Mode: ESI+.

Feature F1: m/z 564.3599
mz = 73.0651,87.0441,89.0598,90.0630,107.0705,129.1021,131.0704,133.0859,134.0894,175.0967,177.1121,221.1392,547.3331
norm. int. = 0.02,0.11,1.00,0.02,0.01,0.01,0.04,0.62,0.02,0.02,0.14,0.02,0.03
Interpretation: Level 2: dodecaethylene glycol | C24H50O13 | [M+NH4]+ | OCCOCCOCCOCCOCCOCCOCCOCCOCCOCCOCCOCCO. Compound class: Organooxygen compounds. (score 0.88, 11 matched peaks). Retention 120 s.
Annotated peaks: 73.0651: C4H9O+; 87.0441: C4H7O2+; 89.0598: C4H9O2+ (*CCOCCO); 131.0704: C6H11O3+; 133.0859: C6H13O3+ (*CCOCCOCCO); 175.0967: C8H15O4+; 177.1121: C8H17O4+ (*CCOCCOCCOCCO); 221.1392: C10H21O5+ (*CCOCCOCCOCCOCCO); 547.3331: C24H51O13+ loss of NH3

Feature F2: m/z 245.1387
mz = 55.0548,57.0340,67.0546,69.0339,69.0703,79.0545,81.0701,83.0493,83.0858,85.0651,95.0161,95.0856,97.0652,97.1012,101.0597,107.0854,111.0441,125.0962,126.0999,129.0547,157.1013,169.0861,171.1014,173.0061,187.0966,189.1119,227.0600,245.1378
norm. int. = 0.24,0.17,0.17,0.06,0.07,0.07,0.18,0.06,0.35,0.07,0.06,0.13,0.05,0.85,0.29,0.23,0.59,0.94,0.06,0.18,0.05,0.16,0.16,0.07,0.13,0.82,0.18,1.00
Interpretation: Ion formula C12H21O5+; adduct and structure open. Retention 122 s.
Annotated peaks: 55.0548: C4H7+; 57.0340: C3H5O+; 67.0546: C5H7+; 69.0339: C4H5O+; 69.0703: C5H9+; 79.0545: C6H7+; 81.0701: C6H9+; 83.0493: C5H7O+; 83.0858: C6H11+; 85.0651: C5H9O+; 95.0856: C7H11+; 97.0652: C6H9O+; 97.1012: C7H13+; 101.0597: C5H9O2+; 107.0854: C8H11+; 111.0441: C6H7O2+; 125.0962: C8H13O+; 129.0547: C6H9O3+; 169.0861: C9H13O3+ loss of C3H8O2; 171.1014: C9H15O3+ loss of C3H6O2; 187.0966: C9H15O4+ loss of C3H6O; 189.1119: C9H17O4+ loss of C3H4O; 245.1378: C12H21O5+ precursor

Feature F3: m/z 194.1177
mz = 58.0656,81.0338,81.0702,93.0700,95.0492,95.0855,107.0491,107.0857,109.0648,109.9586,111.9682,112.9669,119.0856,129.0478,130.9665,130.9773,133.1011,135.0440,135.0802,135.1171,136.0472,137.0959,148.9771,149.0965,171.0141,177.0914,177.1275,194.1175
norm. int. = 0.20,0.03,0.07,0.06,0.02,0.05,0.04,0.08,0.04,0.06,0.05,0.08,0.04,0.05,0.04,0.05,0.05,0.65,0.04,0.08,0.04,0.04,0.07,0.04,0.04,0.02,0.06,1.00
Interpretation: Ion formula C11H16NO2+; adduct and structure open. Retention 124 s.
Chance of each structure for C11H16NO2 [M]+: (4-carboxyphenyl)methyl-trimethylazanium, C[N+](C)(C)Cc1ccc(C(=O)O)cc1 (30%); none of these (70%)
Annotated peaks: 58.0656: C3H8N+; 81.0338: C5H5O+; 81.0702: C6H9+; 93.0700: C7H9+; 95.0855: C7H11+ loss of C4H5NO2; 107.0491: C7H7O+ loss of C4H9NO; 107.0857: C8H11+ loss of C3H5NO2; 109.0648: C7H9O+ loss of C4H7NO; 119.0856: C9H11+ loss of C2H5NO2; 133.1011: C10H13+ loss of CH3NO2; 135.0440: C8H7O2+ loss of C3H9N; 135.0802: C9H11O+ loss of C2H5NO; 135.1171: C10H15+ loss of CHNO2; 137.0959: C9H13O+ loss of C2H3NO; 149.0965: C10H13O+ loss of CH3NO; 194.1175: C11H16NO2+ precursor

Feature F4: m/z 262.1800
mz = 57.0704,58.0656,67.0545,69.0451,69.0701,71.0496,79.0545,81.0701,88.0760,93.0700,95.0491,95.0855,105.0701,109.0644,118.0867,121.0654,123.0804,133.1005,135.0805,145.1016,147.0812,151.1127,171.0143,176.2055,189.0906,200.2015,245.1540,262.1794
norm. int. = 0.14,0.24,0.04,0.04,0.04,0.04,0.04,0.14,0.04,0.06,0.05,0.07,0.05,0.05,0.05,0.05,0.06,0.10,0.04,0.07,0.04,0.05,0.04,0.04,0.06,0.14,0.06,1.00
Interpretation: Ion formula C16H24NO2+; adduct and structure open. Retention 126 s.
Annotated peaks: 57.0704: C4H9+; 67.0545: C5H7+; 69.0701: C5H9+; 71.0496: C4H7O+; 79.0545: C6H7+; 81.0701: C6H9+; 93.0700: C7H9+; 95.0491: C6H7O+; 95.0855: C7H11+; 105.0701: C8H9+; 109.0644: C7H9O+; 121.0654: C8H9O+; 123.0804: C8H11O+; 133.1005: C10H13+; 135.0805: C9H11O+; 145.1016: C11H13+; 147.0812: C10H11O+; 151.1127: C10H15O+; 189.0906: C12H13O2+ loss of C4H11N; 245.1540: C16H21O2+ loss of NH3; 262.1794: C16H24NO2+ precursor

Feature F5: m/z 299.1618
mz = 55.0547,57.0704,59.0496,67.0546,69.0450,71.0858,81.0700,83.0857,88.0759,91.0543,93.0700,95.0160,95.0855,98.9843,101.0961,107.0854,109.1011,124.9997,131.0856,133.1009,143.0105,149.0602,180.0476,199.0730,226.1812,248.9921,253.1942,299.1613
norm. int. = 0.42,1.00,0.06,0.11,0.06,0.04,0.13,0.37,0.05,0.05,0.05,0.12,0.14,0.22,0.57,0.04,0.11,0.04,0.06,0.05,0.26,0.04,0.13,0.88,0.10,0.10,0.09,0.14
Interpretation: Tentative: Bis(2-butoxyethyl) hydrogen phosphate (C12H27O6P, [M+H]+), C(CCC)OCCOP(=O)(O)OCCOCCCC, or a close isomer. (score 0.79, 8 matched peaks). Retention 129 s.
Annotated peaks: 55.0547: C4H7+; 57.0704: C4H9+; 59.0496: C3H7O+; 83.0857: C6H11+; 98.9843: H4O4P+; 101.0961: C6H13O+; 143.0105: C2H8O5P+; 199.0730: C6H16O5P+; 299.1613: C12H28O6P+ precursor

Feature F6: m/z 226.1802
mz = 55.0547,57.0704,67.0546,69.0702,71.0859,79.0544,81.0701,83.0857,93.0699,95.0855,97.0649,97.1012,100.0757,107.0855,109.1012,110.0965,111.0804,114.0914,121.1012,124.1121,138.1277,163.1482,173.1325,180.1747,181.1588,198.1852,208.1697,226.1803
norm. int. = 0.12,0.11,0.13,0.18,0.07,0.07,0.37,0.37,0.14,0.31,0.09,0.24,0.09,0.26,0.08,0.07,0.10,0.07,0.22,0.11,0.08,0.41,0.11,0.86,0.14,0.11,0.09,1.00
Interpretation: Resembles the [M+H-H2O]+ spectrum of FA 13:1;O2 (m/z 227.1642); the precursor differs by +HN -O. Ion formula C13H24NO2+. Most simply O replaced by NH (such as acid to amide), position undetermined. The formula is firmer than the structure. Retention 132 s.
Annotated peaks: 55.0547: C4H7+; 57.0704: C4H9+; 67.0546: C5H7+; 69.0702: C5H9+; 71.0859: C5H11+; 79.0544: C6H7+; 81.0701: C6H9+; 83.0857: C6H11+; 93.0699: C7H9+; 95.0855: C7H11+; 97.0649: C6H9O+; 97.1012: C7H13+; 100.0757: C5H10NO+; 107.0855: C8H11+; 109.1012: C8H13+; 110.0965: C7H12N+; 111.0804: C7H11O+; 114.0914: C6H12NO+; 121.1012: C9H13+; 124.1121: C8H14N+; 138.1277: C9H16N+ loss of C4H8O2; 163.1482: C12H19+ loss of CH5NO2; 180.1747: C12H22N+ loss of CH2O2; 181.1588: C12H21O+ loss of CH3NO; 226.1803: C13H24NO2+ precursor

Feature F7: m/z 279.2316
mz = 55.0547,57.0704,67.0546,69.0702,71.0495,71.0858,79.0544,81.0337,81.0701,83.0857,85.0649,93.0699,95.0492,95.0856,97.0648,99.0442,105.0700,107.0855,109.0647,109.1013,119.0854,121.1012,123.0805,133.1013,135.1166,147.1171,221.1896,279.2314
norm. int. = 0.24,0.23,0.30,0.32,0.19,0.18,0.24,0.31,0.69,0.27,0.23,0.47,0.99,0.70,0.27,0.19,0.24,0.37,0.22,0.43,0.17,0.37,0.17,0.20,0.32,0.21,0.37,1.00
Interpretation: Ion formula C18H31O2+; adduct and structure open. Class: Fatty Acyls. Retention 132 s.
Annotated peaks: 55.0547: C4H7+; 57.0704: C4H9+; 67.0546: C5H7+; 69.0702: C5H9+; 71.0495: C4H7O+; 71.0858: C5H11+; 79.0544: C6H7+; 81.0337: C5H5O+; 81.0701: C6H9+; 83.0857: C6H11+; 85.0649: C5H9O+; 93.0699: C7H9+; 95.0492: C6H7O+; 95.0856: C7H11+; 97.0648: C6H9O+; 99.0442: C5H7O2+; 105.0700: C8H9+; 107.0855: C8H11+; 109.0647: C7H9O+; 109.1013: C8H13+; 119.0854: C9H11+; 121.1012: C9H13+; 123.0805: C8H11O+; 133.1013: C10H13+; 135.1166: C10H15+; 147.1171: C11H15+; 221.1896: C15H25O+ loss of C3H6O; 279.2314: C18H31O2+ precursor

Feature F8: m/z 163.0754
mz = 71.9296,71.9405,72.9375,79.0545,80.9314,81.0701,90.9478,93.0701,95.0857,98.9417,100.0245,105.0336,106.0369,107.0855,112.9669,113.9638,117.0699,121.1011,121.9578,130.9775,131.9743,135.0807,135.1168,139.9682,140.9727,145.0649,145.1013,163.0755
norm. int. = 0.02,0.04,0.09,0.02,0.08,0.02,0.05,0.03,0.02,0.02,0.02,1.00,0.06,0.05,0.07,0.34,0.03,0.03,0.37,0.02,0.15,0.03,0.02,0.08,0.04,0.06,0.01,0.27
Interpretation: Ion formula C10H11O2+; adduct and structure open. May be an in-source fragment. Retention 136 s.
Annotated peaks: 105.0336: C7H5O+ loss of C3H6O; 107.0855: C8H11+ loss of C2O2; 145.0649: C10H9O+ loss of H2O; 163.0755: C10H11O2+ precursor

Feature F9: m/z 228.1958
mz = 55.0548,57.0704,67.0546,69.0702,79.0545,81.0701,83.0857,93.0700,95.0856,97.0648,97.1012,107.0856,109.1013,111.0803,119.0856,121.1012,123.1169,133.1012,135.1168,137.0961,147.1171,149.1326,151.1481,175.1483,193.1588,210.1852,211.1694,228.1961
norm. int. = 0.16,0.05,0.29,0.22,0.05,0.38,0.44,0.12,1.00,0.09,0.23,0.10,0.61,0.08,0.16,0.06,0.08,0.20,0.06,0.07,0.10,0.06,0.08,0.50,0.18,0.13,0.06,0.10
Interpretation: Ion formula C13H26NO2+; adduct and structure open. Class: Fatty Acyls. Retention 136 s.
Annotated peaks: 55.0548: C4H7+; 57.0704: C4H9+; 67.0546: C5H7+; 69.0702: C5H9+; 79.0545: C6H7+; 81.0701: C6H9+; 83.0857: C6H11+; 93.0700: C7H9+; 95.0856: C7H11+; 97.0648: C6H9O+; 97.1012: C7H13+; 107.0856: C8H11+; 109.1013: C8H13+; 111.0803: C7H11O+; 119.0856: C9H11+; 121.1012: C9H13+; 123.1169: C9H15+; 133.1012: C10H13+ loss of C3H13NO2; 135.1168: C10H15+ loss of C3H11NO2; 147.1171: C11H15+ loss of C2H11NO2; 149.1326: C11H17+ loss of C2H9NO2; 151.1481: C11H19+ loss of C2H7NO2; 175.1483: C13H19+ loss of 2 H2O + NH3; 193.1588: C13H21O+ loss of H2O + NH3; 210.1852: C13H24NO+ loss of H2O; 211.1694: C13H23O2+ loss of NH3; 228.1961: C13H26NO2+ precursor

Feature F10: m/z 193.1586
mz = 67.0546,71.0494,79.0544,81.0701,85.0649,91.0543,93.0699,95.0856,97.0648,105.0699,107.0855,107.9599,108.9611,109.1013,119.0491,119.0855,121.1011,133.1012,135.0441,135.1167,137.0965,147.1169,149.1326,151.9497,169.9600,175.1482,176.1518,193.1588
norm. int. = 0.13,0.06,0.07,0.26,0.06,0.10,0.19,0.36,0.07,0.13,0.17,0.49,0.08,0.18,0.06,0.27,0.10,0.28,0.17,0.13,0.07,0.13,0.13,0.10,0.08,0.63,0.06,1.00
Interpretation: Ion formula C13H21O+; adduct and structure open. May be an in-source fragment. Possibly an in-source product of F9. Retention 138 s.
Annotated peaks: 67.0546: C5H7+; 71.0494: C4H7O+; 79.0544: C6H7+; 81.0701: C6H9+; 85.0649: C5H9O+; 91.0543: C7H7+; 93.0699: C7H9+; 95.0856: C7H11+ loss of C6H10O; 97.0648: C6H9O+ loss of C7H12; 105.0699: C8H9+ loss of C5H12O; 107.0855: C8H11+ loss of C5H10O; 109.1013: C8H13+ loss of C5H8O; 119.0855: C9H11+ loss of C4H10O; 121.1011: C9H13+ loss of C4H8O; 133.1012: C10H13+ loss of C3H8O; 135.1167: C10H15+ loss of C3H6O; 137.0965: C9H13O+ loss of C4H8; 147.1169: C11H15+ loss of C2H6O; 149.1326: C11H17+ loss of C2H4O; 175.1482: C13H19+ loss of H2O; 193.1588: C13H21O+ precursor

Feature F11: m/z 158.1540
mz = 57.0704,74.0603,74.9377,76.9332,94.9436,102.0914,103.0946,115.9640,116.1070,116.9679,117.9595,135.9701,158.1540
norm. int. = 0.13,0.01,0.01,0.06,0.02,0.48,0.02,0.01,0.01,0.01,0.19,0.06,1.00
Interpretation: C9H20NO+; most likely C9H19NO as [M+H]+. No structure assigned. Retention 138 s.
Annotated peaks: 57.0704: C4H9+; 102.0914: C5H12NO+ loss of C4H8; 158.1540: C9H20NO+ precursor

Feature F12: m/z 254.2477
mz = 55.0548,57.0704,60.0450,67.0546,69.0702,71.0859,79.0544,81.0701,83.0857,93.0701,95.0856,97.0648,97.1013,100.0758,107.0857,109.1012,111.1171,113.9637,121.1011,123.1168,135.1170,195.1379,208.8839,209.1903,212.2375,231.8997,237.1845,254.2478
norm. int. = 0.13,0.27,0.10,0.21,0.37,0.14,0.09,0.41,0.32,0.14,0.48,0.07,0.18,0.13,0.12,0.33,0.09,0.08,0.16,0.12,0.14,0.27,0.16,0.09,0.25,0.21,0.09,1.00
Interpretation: Ion formula C16H32NO+; adduct and structure open. Retention 141 s.
Annotated peaks: 55.0548: C4H7+; 57.0704: C4H9+; 60.0450: C2H6NO+; 67.0546: C5H7+; 69.0702: C5H9+; 71.0859: C5H11+; 79.0544: C6H7+; 81.0701: C6H9+; 83.0857: C6H11+; 93.0701: C7H9+; 95.0856: C7H11+; 97.0648: C6H9O+; 97.1013: C7H13+; 100.0758: C5H10NO+; 107.0857: C8H11+; 109.1012: C8H13+; 111.1171: C8H15+; 121.1011: C9H13+; 123.1168: C9H15+; 135.1170: C10H15+; 209.1903: C14H25O+ loss of C2H7N; 212.2375: C14H30N+ loss of C2H2O; 254.2478: C16H32NO+ precursor

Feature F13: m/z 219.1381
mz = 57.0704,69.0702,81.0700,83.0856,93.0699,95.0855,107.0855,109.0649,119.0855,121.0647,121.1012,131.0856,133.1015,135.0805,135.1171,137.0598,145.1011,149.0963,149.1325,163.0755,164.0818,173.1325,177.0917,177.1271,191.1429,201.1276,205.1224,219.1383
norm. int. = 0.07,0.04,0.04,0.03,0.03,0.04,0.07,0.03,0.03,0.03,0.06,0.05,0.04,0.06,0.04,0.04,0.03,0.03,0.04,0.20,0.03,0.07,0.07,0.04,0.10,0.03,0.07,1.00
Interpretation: Ion formula C14H19O2+; adduct and structure open. Retention 143 s.
Annotated peaks: 57.0704: C4H9+; 69.0702: C5H9+; 81.0700: C6H9+; 83.0856: C6H11+; 93.0699: C7H9+; 95.0855: C7H11+; 107.0855: C8H11+; 109.0649: C7H9O+; 119.0855: C9H11+; 121.0647: C8H9O+ loss of C6H10O; 121.1012: C9H13+ loss of C5H6O2; 131.0856: C10H11+ loss of C4H8O2; 133.1015: C10H13+ loss of C4H6O2; 135.0805: C9H11O+ loss of C5H8O; 135.1171: C10H15+ loss of C4H4O2; 137.0598: C8H9O2+ loss of C6H10; 145.1011: C11H13+ loss of C3H6O2; 149.0963: C10H13O+ loss of C4H6O; 149.1325: C11H17+ loss of C3H2O2; 163.0755: C10H11O2+ loss of C4H8; 173.1325: C13H17+ loss of CH2O2; 177.0917: C11H13O2+ loss of C3H6; 177.1271: C12H17O+ loss of C2H2O; 191.1429: C13H19O+ loss of CO; 201.1276: C14H17O+ loss of H2O; 205.1224: C13H17O2+ loss of CH2; 219.1383: C14H19O2+ precursor

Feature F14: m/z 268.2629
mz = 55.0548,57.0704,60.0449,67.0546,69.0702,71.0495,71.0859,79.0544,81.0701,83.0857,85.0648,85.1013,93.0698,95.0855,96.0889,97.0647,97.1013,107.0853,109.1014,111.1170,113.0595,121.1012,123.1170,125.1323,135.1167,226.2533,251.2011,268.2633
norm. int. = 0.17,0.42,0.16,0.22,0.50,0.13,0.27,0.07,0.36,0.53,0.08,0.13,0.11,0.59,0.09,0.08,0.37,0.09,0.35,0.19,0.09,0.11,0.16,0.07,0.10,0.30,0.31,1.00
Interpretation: Ion formula C17H34NO+; adduct and structure open. Retention 144 s.
Annotated peaks: 55.0548: C4H7+; 57.0704: C4H9+; 60.0449: C2H6NO+; 67.0546: C5H7+; 69.0702: C5H9+; 71.0495: C4H7O+; 71.0859: C5H11+; 79.0544: C6H7+; 81.0701: C6H9+; 83.0857: C6H11+; 85.0648: C5H9O+; 85.1013: C6H13+; 93.0698: C7H9+; 95.0855: C7H11+; 97.0647: C6H9O+; 97.1013: C7H13+; 107.0853: C8H11+; 109.1014: C8H13+; 111.1170: C8H15+; 121.1012: C9H13+; 123.1170: C9H15+; 125.1323: C9H17+; 135.1167: C10H15+; 226.2533: C15H32N+ loss of C2H2O; 268.2633: C17H34NO+ precursor

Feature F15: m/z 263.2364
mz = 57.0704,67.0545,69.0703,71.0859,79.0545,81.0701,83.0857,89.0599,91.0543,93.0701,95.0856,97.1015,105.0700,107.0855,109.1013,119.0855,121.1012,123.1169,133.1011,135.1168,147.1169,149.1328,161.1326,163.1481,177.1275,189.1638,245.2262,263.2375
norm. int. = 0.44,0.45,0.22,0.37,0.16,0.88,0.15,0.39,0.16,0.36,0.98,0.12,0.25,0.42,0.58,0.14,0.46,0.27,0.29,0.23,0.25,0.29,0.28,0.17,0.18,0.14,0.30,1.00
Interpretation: Ion formula C18H31O+; adduct and structure open. Retention 145 s.
Annotated peaks: 57.0704: C4H9+; 67.0545: C5H7+; 69.0703: C5H9+; 71.0859: C5H11+; 79.0545: C6H7+; 81.0701: C6H9+; 83.0857: C6H11+; 91.0543: C7H7+; 93.0701: C7H9+; 95.0856: C7H11+; 97.1015: C7H13+; 105.0700: C8H9+; 107.0855: C8H11+; 109.1013: C8H13+; 119.0855: C9H11+; 121.1012: C9H13+; 123.1169: C9H15+; 133.1011: C10H13+; 135.1168: C10H15+; 147.1169: C11H15+; 149.1328: C11H17+; 161.1326: C12H17+; 163.1481: C12H19+; 177.1275: C12H17O+ loss of C6H14; 189.1638: C14H21+ loss of C4H10O; 245.2262: C18H29+ loss of H2O; 263.2375: C18H31O+ precursor

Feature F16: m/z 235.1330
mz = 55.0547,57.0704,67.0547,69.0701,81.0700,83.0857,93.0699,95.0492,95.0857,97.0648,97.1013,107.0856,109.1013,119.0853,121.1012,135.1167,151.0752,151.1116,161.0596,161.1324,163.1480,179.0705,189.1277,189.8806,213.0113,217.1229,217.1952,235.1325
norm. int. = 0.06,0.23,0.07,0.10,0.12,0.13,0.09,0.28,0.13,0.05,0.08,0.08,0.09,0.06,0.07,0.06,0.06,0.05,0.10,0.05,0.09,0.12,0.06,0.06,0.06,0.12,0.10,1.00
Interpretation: Ion formula C14H19O3+; adduct and structure open. Retention 146 s.
Annotated peaks: 55.0547: C4H7+; 57.0704: C4H9+; 67.0547: C5H7+; 69.0701: C5H9+; 81.0700: C6H9+; 83.0857: C6H11+; 93.0699: C7H9+; 95.0492: C6H7O+; 95.0857: C7H11+; 97.0648: C6H9O+; 97.1013: C7H13+; 107.0856: C8H11+; 109.1013: C8H13+; 119.0853: C9H11+; 121.1012: C9H13+; 135.1167: C10H15+; 151.0752: C9H11O2+ loss of C5H8O; 151.1116: C10H15O+ loss of C4H4O2; 161.0596: C10H9O2+ loss of C4H10O; 161.1324: C12H17+ loss of C2H2O3; 163.1480: C12H19+ loss of C2O3; 179.0705: C10H11O3+ loss of C4H8; 189.1277: C13H17O+ loss of CH2O2; 217.1229: C14H17O2+ loss of H2O; 235.1325: C14H19O3+ precursor

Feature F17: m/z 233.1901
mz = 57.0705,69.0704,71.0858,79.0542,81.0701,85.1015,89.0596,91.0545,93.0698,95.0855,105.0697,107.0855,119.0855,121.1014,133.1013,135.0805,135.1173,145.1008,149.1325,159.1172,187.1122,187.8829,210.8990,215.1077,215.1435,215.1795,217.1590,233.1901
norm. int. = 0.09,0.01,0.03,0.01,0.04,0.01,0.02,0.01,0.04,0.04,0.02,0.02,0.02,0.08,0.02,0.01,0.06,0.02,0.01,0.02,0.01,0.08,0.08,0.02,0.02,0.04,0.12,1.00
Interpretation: Ion formula C16H25O+; adduct and structure open. Retention 149 s.
Annotated peaks: 57.0705: C4H9+; 69.0704: C5H9+; 71.0858: C5H11+; 79.0542: C6H7+; 81.0701: C6H9+; 85.1015: C6H13+; 91.0545: C7H7+; 93.0698: C7H9+; 95.0855: C7H11+; 105.0697: C8H9+; 107.0855: C8H11+; 119.0855: C9H11+; 121.1014: C9H13+; 133.1013: C10H13+; 135.0805: C9H11O+ loss of C7H14; 135.1173: C10H15+ loss of C6H10O; 145.1008: C11H13+ loss of C5H12O; 149.1325: C11H17+ loss of C5H8O; 159.1172: C12H15+ loss of C4H10O; 215.1795: C16H23+ loss of H2O; 217.1590: C15H21O+ loss of CH4; 233.1901: C16H25O+ precursor

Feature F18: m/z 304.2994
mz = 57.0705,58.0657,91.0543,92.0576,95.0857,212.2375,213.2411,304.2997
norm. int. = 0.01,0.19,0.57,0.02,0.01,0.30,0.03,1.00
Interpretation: Benzododecinium, CCCCCCCCCCCC[N+](C)(C)Cc1ccccc1 or a close isomer (C21H38N, [M]+). Class: Benzene and substituted derivatives. Retention 152 s.
Chance of each structure for C21H38N [M]+: Benzododecinium, CCCCCCCCCCCC[N+](C)(C)Cc1ccccc1 (48%); none of these (52%)
Annotated peaks: 58.0657: C3H8N+; 91.0543: C7H7+; 212.2375: C14H30N+ loss of C7H8; 304.2997: C21H38N+ precursor

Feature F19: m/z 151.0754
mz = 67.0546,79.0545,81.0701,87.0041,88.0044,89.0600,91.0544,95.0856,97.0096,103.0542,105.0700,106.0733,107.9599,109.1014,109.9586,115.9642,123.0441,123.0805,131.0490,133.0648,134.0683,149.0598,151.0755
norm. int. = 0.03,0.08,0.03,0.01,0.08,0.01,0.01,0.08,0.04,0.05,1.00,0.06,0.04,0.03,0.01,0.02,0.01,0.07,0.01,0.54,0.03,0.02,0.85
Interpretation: C9H11O2+; most likely C9H10O2 as [M+H]+. No structure assigned. Retention 152 s.
Chance of each structure for C9H10O2 [M+H]+: Hydrocinnamic acid, O=C(O)CCc1ccccc1 (30%); CC(=O)c1cc(C)ccc1O (5%); none of these (65%)
Annotated peaks: 79.0545: C6H7+ loss of C3H4O2; 95.0856: C7H11+ loss of C2O2; 103.0542: C8H7+ loss of CH4O2; 105.0700: C8H9+ loss of CH2O2; 123.0805: C8H11O+ loss of CO; 133.0648: C9H9O+ loss of H2O; 151.0755: C9H11O2+ precursor

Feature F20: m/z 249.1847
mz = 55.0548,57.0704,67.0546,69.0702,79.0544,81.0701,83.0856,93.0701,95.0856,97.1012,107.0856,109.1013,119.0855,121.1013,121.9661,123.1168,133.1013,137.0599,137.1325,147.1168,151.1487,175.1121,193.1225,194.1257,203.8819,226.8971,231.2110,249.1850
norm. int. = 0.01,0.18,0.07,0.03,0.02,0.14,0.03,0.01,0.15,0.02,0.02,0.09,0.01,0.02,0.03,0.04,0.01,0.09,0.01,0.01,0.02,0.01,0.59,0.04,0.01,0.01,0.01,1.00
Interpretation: Ion formula C16H25O2+; adduct and structure open. Retention 153 s.
Annotated peaks: 57.0704: C4H9+; 67.0546: C5H7+; 69.0702: C5H9+; 81.0701: C6H9+; 83.0856: C6H11+; 95.0856: C7H11+; 109.1013: C8H13+; 123.1168: C9H15+; 137.0599: C8H9O2+; 193.1225: C12H17O2+ loss of C4H8; 249.1850: C16H25O2+ precursor

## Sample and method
Acquired on: Q Exactive
Study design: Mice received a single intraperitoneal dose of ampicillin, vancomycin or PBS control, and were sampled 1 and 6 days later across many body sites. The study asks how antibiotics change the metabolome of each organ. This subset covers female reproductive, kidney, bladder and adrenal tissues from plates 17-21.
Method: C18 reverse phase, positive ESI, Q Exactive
Run type: blank
Project: ABX 3D Mouse Plates 17-21
Keywords: Antibiotics, mouse models
